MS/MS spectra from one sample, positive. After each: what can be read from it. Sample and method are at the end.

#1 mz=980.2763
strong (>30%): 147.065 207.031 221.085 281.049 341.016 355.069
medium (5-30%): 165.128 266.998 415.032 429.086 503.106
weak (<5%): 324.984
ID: Unassigned. Retention 19.9 min.

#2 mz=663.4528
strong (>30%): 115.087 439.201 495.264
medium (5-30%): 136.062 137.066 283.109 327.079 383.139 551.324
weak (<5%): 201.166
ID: Unknown. Retention 19.9 min.

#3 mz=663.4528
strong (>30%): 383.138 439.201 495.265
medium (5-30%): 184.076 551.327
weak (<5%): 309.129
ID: Unknown. Retention 20.0 min.

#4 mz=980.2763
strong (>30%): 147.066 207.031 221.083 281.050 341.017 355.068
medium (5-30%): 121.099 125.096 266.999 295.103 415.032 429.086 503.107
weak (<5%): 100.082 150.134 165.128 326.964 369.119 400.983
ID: Not annotated. Retention 20.3 min.

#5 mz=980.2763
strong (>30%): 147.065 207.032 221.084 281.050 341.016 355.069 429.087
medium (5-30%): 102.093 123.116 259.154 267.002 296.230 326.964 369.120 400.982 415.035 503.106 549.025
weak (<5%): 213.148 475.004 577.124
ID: No annotation. Retention 20.5 min.

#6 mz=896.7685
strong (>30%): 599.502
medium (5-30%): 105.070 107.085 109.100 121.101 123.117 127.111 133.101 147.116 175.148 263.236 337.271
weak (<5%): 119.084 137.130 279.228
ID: [M+NH4]+ of TG 54:6, C57H98O6 (rule-based lipid annotation). Retention 20.9 min.
Fragment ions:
599.502 = C39H67O4+
337.271 = C21H37O3+
263.236 = C18H31O+
175.148 = C13H19+
147.116 = C11H15+
127.111 = C8H15O+
123.117 = C9H15+
109.100 = C8H13+
107.085 = C8H11+
105.070 = C8H9+

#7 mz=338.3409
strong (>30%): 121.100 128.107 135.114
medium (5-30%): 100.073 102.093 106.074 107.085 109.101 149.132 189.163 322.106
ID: Composition C22H44NO+; not identified further. Retention 21.9 min.
Fragment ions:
149.132 = C11H17+
128.107 = C7H14NO+
109.101 = C8H13+
107.085 = C8H11+

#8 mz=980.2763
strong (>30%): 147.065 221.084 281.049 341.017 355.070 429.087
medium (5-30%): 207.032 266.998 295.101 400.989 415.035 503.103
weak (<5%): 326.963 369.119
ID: Unassigned. Retention 22.4 min.

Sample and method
Source: Oldenlandia diffusa
Mass spectrometer: 6545 Q-TOF LC/MS
Preparation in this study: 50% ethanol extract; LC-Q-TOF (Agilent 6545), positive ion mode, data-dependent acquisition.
Material: herbal medicine (traditional Chinese medicine) extract
Extract: 50% ethanol
Title: TCM BHSSC 50% EtOH extract Positive ion data
Tags: TCM, 50% EtOH extract
